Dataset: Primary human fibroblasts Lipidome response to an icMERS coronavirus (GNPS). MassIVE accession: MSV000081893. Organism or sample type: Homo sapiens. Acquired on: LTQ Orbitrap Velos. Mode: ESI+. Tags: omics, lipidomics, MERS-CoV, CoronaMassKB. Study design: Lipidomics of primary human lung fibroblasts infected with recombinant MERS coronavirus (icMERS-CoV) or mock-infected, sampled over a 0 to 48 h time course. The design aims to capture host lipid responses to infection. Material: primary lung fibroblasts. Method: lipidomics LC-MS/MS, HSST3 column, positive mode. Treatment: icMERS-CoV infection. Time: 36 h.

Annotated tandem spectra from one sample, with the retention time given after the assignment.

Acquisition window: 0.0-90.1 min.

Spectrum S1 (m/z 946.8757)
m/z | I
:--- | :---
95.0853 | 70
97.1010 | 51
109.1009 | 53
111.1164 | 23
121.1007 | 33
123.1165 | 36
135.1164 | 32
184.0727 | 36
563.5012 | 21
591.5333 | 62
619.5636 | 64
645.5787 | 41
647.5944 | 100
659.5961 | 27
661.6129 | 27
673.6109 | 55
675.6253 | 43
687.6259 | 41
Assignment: [M+NH4]+ of TG 57:2, C60H112O6 (rule-based lipid annotation). Only the total of carbons and double bonds is known. Observed at 72.7 min.
Peak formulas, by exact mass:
  95.0853 C7H11+
  97.1010 C7H13+
  109.1009 C8H13+
  111.1164 C8H15+
  121.1007 C9H13+
  123.1165 C9H15+
  135.1164 C10H15+
  563.5012 C36H67O4+
  591.5333 C38H71O4+
  619.5636 C40H75O4+
  645.5787 C42H77O4+
  647.5944 C42H79O4+
  659.5961 C43H79O4+
  661.6129 C43H81O4+
  673.6109 C44H81O4+
  675.6253 C44H83O4+
  687.6259 C45H83O4+

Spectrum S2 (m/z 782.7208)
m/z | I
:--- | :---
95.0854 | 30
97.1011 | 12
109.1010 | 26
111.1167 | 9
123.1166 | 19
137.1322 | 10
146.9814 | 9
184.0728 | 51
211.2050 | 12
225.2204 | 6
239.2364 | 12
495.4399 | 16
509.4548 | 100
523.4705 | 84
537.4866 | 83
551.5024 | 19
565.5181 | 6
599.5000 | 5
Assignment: Lipid: TG 45:0 (C48H92O6, [M+NH4]+). Observed at 69.8 min.
Peak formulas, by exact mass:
  95.0854 C7H11+
  97.1011 C7H13+
  109.1010 C8H13+
  111.1167 C8H15+
  123.1166 C9H15+
  137.1322 C10H17+
  211.2050 C14H27O+
  225.2204 C15H29O+
  239.2364 C16H31O+
  495.4399 C31H59O4+
  509.4548 C32H61O4+
  523.4705 C33H63O4+
  537.4866 C34H65O4+
  551.5024 C35H67O4+
  565.5181 C36H69O4+

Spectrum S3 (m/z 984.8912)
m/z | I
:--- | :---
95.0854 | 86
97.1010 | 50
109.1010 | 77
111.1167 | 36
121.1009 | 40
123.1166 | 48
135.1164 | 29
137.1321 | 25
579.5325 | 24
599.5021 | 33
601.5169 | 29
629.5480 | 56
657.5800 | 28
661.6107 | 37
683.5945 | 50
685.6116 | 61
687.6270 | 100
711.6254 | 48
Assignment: Level 3: TG 60:4 | C63H114O6 | [M+NH4]+. Observed at 72.6 min.
Peak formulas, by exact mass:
  95.0854 C7H11+
  97.1010 C7H13+
  109.1010 C8H13+
  111.1167 C8H15+
  121.1009 C9H13+
  123.1166 C9H15+
  135.1164 C10H15+
  137.1321 C10H17+
  579.5325 C37H71O4+
  599.5021 C39H67O4+
  601.5169 C39H69O4+
  629.5480 C41H73O4+
  657.5800 C43H77O4+
  661.6107 C43H81O4+
  683.5945 C45H79O4+
  685.6116 C45H81O4+
  687.6270 C45H83O4+
  711.6254 C47H83O4+

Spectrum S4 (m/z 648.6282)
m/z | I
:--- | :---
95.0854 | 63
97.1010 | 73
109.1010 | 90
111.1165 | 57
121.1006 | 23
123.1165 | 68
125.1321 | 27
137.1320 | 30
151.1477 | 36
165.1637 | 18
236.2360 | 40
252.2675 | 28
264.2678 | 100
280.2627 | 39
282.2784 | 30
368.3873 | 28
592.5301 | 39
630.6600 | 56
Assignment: Level 3: Cer 42:2;O2 | C42H81NO3 | [M+H]+. Only the total of carbons and double bonds is known. Observed at 65.3 min.
Peak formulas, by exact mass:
  95.0854 C7H11+
  97.1010 C7H13+
  109.1010 C8H13+
  111.1165 C8H15+
  121.1006 C9H13+
  123.1165 C9H15+
  125.1321 C9H17+
  137.1320 C10H17+
  151.1477 C11H19+
  165.1637 C12H21+
  236.2360 C16H30N+
  252.2675 C17H34N+
  264.2678 C18H34N+
  280.2627 C18H34NO+
  282.2784 C18H36NO+
  368.3873 C24H50NO+

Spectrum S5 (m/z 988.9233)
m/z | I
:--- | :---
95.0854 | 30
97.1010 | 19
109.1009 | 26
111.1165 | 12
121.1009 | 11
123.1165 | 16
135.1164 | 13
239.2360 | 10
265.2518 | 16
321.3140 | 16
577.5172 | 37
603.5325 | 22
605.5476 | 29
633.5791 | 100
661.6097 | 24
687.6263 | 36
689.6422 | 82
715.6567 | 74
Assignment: [M+NH4]+ of TG 60:2, C63H118O6 (rule-based lipid annotation). Sum composition; the individual chains are not resolved. Observed at 73.4 min.
Peak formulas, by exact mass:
  95.0854 C7H11+
  97.1010 C7H13+
  109.1009 C8H13+
  111.1165 C8H15+
  121.1009 C9H13+
  123.1165 C9H15+
  135.1164 C10H15+
  239.2360 C16H31O+
  265.2518 C18H33O+
  321.3140 C22H41O+
  577.5172 C37H69O4+
  603.5325 C39H71O4+
  605.5476 C39H73O4+
  633.5791 C41H77O4+
  661.6097 C43H81O4+
  687.6263 C45H83O4+
  689.6422 C45H85O4+
  715.6567 C47H87O4+

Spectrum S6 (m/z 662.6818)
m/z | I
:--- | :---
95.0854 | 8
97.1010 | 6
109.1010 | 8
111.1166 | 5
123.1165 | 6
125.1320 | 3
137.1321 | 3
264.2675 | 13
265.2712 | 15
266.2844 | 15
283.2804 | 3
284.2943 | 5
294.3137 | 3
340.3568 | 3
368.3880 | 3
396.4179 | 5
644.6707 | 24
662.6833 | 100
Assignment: The ion is C44H88NO2+. Confidence 0.95. Observed at 67.5 min.
Peak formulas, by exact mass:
  95.0854 C7H11+
  97.1010 C7H13+
  109.1010 C8H13+
  111.1166 C8H15+
  123.1165 C9H15+
  125.1320 C9H17+
  137.1321 C10H17+
  264.2675 C18H34N+
  266.2844 C18H36N+
  284.2943 C18H38NO+
  294.3137 C20H40N+
  340.3568 C22H46NO+
  368.3880 C24H50NO+
  396.4179 C26H54NO+
  644.6707 C44H86NO+
  662.6833 precursor

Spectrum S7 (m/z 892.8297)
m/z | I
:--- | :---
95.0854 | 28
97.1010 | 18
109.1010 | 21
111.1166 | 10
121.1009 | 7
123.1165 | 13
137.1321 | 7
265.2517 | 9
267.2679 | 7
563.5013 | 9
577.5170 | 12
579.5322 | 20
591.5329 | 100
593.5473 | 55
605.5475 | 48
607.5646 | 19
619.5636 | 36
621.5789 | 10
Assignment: Level 3: TG 53:1 | C56H106O6 | [M+NH4]+. Observed at 72.2 min.
Peak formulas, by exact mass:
  95.0854 C7H11+
  97.1010 C7H13+
  109.1010 C8H13+
  111.1166 C8H15+
  121.1009 C9H13+
  123.1165 C9H15+
  137.1321 C10H17+
  265.2517 C18H33O+
  267.2679 C18H35O+
  563.5013 C36H67O4+
  577.5170 C37H69O4+
  579.5322 C37H71O4+
  591.5329 C38H71O4+
  593.5473 C38H73O4+
  605.5475 C39H73O4+
  607.5646 C39H75O4+
  619.5636 C40H75O4+
  621.5789 C40H77O4+

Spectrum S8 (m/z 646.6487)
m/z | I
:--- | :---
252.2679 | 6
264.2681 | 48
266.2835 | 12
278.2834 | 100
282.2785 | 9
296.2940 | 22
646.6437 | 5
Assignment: Level 3: Cer 43:1;O2 | C43H85NO3 | [M+H-H2O]+. Sum composition; the individual chains are not resolved. Observed at 66.4 min.
Peak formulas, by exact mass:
  252.2679 C17H34N+
  264.2681 C18H34N+
  266.2835 C18H36N+
  278.2834 C19H36N+
  282.2785 C18H36NO+
  296.2940 C19H38NO+
  646.6437 precursor

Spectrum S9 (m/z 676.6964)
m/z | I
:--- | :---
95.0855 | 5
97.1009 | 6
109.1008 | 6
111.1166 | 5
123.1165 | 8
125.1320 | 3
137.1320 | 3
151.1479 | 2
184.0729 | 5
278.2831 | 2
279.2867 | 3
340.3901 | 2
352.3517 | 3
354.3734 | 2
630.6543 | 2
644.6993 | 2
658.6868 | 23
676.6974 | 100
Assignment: Formula only (level 4): ion C45H90NO2+; adduct uncertain. Observed at 67.7 min.
Peak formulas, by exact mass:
  95.0855 C7H11+
  97.1009 C7H13+
  109.1008 C8H13+
  111.1166 C8H15+
  123.1165 C9H15+
  125.1320 C9H17+
  137.1320 C10H17+
  151.1479 C11H19+
  278.2831 C19H36N+
  354.3734 C23H48NO+
  630.6543 C43H84NO+
  658.6868 C45H88NO+
  676.6974 precursor

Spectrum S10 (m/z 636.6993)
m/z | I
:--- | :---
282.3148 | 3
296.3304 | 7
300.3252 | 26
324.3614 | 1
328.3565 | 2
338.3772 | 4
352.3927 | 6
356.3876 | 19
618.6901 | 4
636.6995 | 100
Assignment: Ion formula probably C43H90NO+. Confidence 0.66. Observed at 70.7 min.
Peak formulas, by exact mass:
  282.3148 C19H40N+
  296.3304 C20H42N+
  300.3252 C19H42NO+
  324.3614 C22H46N+
  328.3565 C21H46NO+
  338.3772 C23H48N+
  352.3927 C24H50N+
  356.3876 C23H50NO+
  618.6901 C43H88N+
  636.6995 precursor

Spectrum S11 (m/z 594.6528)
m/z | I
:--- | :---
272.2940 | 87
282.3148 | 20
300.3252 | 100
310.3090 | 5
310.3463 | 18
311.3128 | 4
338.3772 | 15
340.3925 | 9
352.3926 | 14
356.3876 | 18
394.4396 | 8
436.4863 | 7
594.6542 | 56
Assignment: The ion is C40H84NO+. Confidence 0.97. Observed at 73.0 min.
Peak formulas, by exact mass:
  272.2940 C17H38NO+
  282.3148 C19H40N+
  300.3252 C19H42NO+
  310.3463 C21H44N+
  338.3772 C23H48N+
  340.3925 C23H50N+
  352.3926 C24H50N+
  356.3876 C23H50NO+
  394.4396 C27H56N+
  436.4863 C30H62N+
  594.6542 precursor

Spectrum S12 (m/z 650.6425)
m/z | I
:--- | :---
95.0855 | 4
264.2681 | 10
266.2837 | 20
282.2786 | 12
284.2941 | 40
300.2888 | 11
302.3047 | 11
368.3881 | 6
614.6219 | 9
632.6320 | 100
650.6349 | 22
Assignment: Likely formula C42H83NO3 ([M+H]+, ion C42H84NO3+). Class: Sphingolipids. Confidence 0.98. Observed at 65.1 min.
Peak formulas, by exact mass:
  95.0855 C7H11+
  264.2681 C18H34N+
  266.2837 C18H36N+
  282.2786 C18H36NO+
  284.2941 C18H38NO+
  300.2888 C18H38NO2+
  302.3047 C18H40NO2+
  368.3881 C24H50NO+
  614.6219 C42H80NO+
  632.6320 C42H82NO2+

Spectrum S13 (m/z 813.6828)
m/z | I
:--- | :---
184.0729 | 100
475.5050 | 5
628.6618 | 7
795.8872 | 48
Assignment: Lipid: SM 42:2;O2 (C47H93N2O6P, [M+H]+). Sum composition; the individual chains are not resolved. Observed at 65.9 min.
Peak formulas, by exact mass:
  184.0729 C5H15NO4P+

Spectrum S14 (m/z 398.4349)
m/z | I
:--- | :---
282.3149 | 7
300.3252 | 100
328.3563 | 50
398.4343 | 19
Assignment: The ion is C26H56NO+. Confidence 1.00. Observed at 67.4 min.
Peak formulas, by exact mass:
  282.3149 C19H40N+
  300.3252 C19H42NO+
  328.3563 C21H46NO+
  398.4343 precursor

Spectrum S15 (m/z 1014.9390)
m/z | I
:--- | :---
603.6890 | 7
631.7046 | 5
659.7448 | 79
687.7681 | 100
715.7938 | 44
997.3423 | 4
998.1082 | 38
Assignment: The ion is C65H124NO6+. Class: Glycerolipids. Confidence 0.96. Observed at 73.4 min.
Peak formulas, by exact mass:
  659.7448 C47H95+
  687.7681 C49H99+

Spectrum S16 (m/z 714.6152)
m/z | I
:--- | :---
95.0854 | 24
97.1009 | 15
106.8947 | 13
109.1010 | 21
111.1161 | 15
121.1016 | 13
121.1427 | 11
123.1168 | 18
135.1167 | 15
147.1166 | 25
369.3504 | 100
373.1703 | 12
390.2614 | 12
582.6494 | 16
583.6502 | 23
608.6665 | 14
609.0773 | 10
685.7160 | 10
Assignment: Level 3: CE 22:6 | C49H76O2 | [M+NH4]+. Observed at 71.3 min.
Peak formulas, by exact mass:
  95.0854 C7H11+
  97.1009 C7H13+
  109.1010 C8H13+
  111.1161 C8H15+
  121.1016 C9H13+
  123.1168 C9H15+
  135.1167 C10H15+
  147.1166 C11H15+
  369.3504 C27H45+

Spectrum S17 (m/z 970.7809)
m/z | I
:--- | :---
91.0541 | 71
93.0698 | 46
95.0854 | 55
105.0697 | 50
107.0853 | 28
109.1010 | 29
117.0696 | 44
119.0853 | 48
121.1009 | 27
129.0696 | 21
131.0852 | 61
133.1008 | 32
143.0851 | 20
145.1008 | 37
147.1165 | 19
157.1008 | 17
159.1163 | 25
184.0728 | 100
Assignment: Formula C63H100O6 ([M+NH4]+), rings plus double bonds: 14. No structure assigned. Observed at 69.3 min.
Peak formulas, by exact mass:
  91.0541 C7H7+
  93.0698 C7H9+
  95.0854 C7H11+
  105.0697 C8H9+
  107.0853 C8H11+
  109.1010 C8H13+
  117.0696 C9H9+
  119.0853 C9H11+
  121.1009 C9H13+
  129.0696 C10H9+
  131.0852 C10H11+
  133.1008 C10H13+
  143.0851 C11H11+
  145.1008 C11H13+
  147.1165 C11H15+
  157.1008 C12H13+
  159.1163 C12H15+
  184.0728 C9H12O4+•

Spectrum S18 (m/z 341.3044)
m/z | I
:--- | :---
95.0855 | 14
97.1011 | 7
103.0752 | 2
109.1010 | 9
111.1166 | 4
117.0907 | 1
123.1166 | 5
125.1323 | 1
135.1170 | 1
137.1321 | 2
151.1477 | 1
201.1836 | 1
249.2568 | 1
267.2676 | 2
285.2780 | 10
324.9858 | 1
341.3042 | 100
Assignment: The ion is C21H41O3+. Class: Glycerolipids. Confidence 1.00. Observed at 65.6 min.
Peak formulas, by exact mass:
  95.0855 C7H11+
  97.1011 C7H13+
  103.0752 C5H11O2+
  109.1010 C8H13+
  111.1166 C8H15+
  117.0907 C6H13O2+
  123.1166 C9H15+
  125.1323 C9H17+
  135.1170 C10H15+
  137.1321 C10H17+
  151.1477 C11H19+
  201.1836 C12H25O2+
  249.2568 C18H33+
  267.2676 C18H35O+
  285.2780 C18H37O2+
  341.3042 precursor

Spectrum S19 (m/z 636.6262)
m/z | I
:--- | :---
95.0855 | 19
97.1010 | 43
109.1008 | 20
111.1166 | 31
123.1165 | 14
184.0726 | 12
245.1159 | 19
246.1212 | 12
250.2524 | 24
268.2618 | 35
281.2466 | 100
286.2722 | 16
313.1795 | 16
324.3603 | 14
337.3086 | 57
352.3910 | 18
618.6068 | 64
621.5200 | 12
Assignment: [M+H]+ of Cer 41:1;O2, C41H81NO3. Confidence 0.91. Observed at 65.0 min.
Peak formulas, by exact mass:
  95.0855 C7H11+
  97.1010 C7H13+
  109.1008 C8H13+
  111.1166 C8H15+
  123.1165 C9H15+
  250.2524 C17H32N+
  268.2618 C17H34NO+
  281.2466 C18H33O2+
  286.2722 C17H36NO2+
  324.3603 C22H46N+
  337.3086 C22H41O2+
  352.3910 C24H50N+

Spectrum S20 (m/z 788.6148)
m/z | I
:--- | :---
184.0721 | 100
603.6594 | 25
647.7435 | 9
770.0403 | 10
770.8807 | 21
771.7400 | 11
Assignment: PC 36:1, C44H86NO8P, [M+H]+; phosphatidylcholine by its class-specific fragments. Sum composition; the individual chains are not resolved. Observed at 79.3 min.
Peak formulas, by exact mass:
  184.0721 C5H15NO4P+

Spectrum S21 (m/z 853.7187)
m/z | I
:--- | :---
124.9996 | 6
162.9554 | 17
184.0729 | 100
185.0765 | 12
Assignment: Precursor ion composition C50H98N2O6P+; no structure assigned. Observed at 65.1 min.
Peak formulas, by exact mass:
  124.9996 C2H6O4P+
  184.0729 C5H15NO4P+

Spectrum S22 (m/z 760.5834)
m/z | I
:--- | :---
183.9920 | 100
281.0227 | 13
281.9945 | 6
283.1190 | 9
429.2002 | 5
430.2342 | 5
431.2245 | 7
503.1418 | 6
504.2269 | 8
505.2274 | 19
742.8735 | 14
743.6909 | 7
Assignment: The ion is C42H83NO8P+. Class: Glycerophospholipids. Confidence 0.91. Observed at 82.1 min.
Peak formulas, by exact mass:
  183.9920 C7H5O4P+•

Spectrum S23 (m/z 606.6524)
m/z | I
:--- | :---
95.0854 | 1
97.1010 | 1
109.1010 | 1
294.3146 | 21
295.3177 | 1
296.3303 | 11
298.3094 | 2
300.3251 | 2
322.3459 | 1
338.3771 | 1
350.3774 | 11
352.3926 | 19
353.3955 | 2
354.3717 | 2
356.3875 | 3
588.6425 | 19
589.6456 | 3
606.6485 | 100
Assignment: Ion formula probably C41H84NO+. Confidence 0.61. Observed at 70.1 min.
Peak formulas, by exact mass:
  95.0854 C7H11+
  97.1010 C7H13+
  109.1010 C8H13+
  294.3146 C20H40N+
  296.3303 C20H42N+
  298.3094 C19H40NO+
  300.3251 C19H42NO+
  322.3459 C22H44N+
  338.3771 C23H48N+
  350.3774 C24H48N+
  352.3926 C24H50N+
  354.3717 C23H48NO+
  356.3875 C23H50NO+
  588.6425 C41H82N+
  606.6485 precursor
Structure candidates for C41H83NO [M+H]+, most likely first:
  CCCCCCCCC=CCCCCCCCC[N+](C)([O-])CCCCCCCCCCCCCCCCCCCCCC (in silico) 0.19
  other 0.81

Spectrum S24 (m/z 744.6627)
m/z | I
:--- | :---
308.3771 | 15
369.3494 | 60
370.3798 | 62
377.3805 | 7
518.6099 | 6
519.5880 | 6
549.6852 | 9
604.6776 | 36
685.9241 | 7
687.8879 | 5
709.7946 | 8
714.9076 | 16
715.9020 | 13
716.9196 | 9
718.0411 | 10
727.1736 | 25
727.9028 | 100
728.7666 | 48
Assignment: Fragments are those of a cholesteryl ester. Mass fits CE 24:5, C51H82O2, as [M+NH4]+. Observed at 72.6 min.
Peak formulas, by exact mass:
  369.3494 C27H45+
  519.5880 C37H75+

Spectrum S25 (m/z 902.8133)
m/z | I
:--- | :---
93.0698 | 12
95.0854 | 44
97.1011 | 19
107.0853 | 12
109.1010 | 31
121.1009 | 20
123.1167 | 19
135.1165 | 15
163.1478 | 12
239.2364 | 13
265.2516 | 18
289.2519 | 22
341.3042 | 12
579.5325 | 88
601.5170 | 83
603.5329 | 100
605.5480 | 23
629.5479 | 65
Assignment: [M+NH4]+ of TG 54:3, C57H104O6 (rule-based lipid annotation). Observed at 71.5 min.
Peak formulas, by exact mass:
  93.0698 C7H9+
  95.0854 C7H11+
  97.1011 C7H13+
  107.0853 C8H11+
  109.1010 C8H13+
  121.1009 C9H13+
  123.1167 C9H15+
  135.1165 C10H15+
  163.1478 C12H19+
  239.2364 C16H31O+
  265.2516 C18H33O+
  289.2519 C20H33O+
  341.3042 C21H41O3+
  579.5325 C37H71O4+
  601.5170 C39H69O4+
  603.5329 C39H71O4+
  605.5480 C39H73O4+
  629.5479 C41H73O4+

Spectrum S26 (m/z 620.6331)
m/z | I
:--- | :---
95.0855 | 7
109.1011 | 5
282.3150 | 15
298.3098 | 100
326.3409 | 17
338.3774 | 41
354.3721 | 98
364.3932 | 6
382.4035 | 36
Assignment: The ion is C41H82NO2+. Confidence 0.97. Observed at 70.6 min.
Peak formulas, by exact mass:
  95.0855 C7H11+
  109.1011 C8H13+
  282.3150 C19H40N+
  298.3098 C19H40NO+
  326.3409 C21H44NO+
  338.3774 C23H48N+
  354.3721 C23H48NO+
  364.3932 C25H50N+
  382.4035 C25H52NO+

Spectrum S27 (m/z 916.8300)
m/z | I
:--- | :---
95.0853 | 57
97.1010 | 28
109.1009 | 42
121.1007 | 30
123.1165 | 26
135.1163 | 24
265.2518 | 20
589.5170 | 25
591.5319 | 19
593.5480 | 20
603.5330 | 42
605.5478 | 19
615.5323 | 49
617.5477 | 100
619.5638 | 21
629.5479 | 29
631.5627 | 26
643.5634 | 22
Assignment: [M+NH4]+ of TG 55:3, C58H106O6 (rule-based lipid annotation). Only the total of carbons and double bonds is known. Observed at 71.6 min.
Peak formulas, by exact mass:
  95.0853 C7H11+
  97.1010 C7H13+
  109.1009 C8H13+
  121.1007 C9H13+
  123.1165 C9H15+
  135.1163 C10H15+
  265.2518 C18H33O+
  589.5170 C38H69O4+
  591.5319 C38H71O4+
  593.5480 C38H73O4+
  603.5330 C39H71O4+
  605.5478 C39H73O4+
  615.5323 C40H71O4+
  617.5477 C40H73O4+
  619.5638 C40H75O4+
  629.5479 C41H73O4+
  631.5627 C41H75O4+
  643.5634 C42H75O4+

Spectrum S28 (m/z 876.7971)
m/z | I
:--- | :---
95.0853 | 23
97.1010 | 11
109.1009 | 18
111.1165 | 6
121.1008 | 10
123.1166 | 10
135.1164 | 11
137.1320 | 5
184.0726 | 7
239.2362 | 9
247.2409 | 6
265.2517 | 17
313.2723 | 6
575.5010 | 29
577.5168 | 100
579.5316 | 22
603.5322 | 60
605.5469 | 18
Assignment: triacylglycerol; TG 52:2; C55H102O6; [M+NH4]+. Only the total of carbons and double bonds is known. Observed at 71.5 min.
Peak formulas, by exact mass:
  95.0853 C7H11+
  97.1010 C7H13+
  109.1009 C8H13+
  111.1165 C8H15+
  121.1008 C9H13+
  123.1166 C9H15+
  135.1164 C10H15+
  137.1320 C10H17+
  239.2362 C16H31O+
  247.2409 C18H31+
  265.2517 C18H33O+
  313.2723 C19H37O3+
  575.5010 C37H67O4+
  577.5168 C37H69O4+
  579.5316 C37H71O4+
  603.5322 C39H71O4+
  605.5469 C39H73O4+

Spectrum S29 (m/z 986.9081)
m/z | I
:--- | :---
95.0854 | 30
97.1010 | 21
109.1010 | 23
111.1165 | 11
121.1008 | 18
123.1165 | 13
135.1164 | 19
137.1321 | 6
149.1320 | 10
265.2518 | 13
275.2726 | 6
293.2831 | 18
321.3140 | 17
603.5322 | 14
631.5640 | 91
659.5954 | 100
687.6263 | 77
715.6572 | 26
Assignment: Lipid: TG 60:3 (C63H116O6, [M+NH4]+). Observed at 72.9 min.
Peak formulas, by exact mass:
  95.0854 C7H11+
  97.1010 C7H13+
  109.1010 C8H13+
  111.1165 C8H15+
  121.1008 C9H13+
  123.1165 C9H15+
  135.1164 C10H15+
  137.1321 C10H17+
  149.1320 C11H17+
  265.2518 C18H33O+
  275.2726 C20H35+
  293.2831 C20H37O+
  321.3140 C22H41O+
  603.5322 C39H71O4+
  631.5640 C41H75O4+
  659.5954 C43H79O4+
  687.6263 C45H83O4+
  715.6572 C47H87O4+
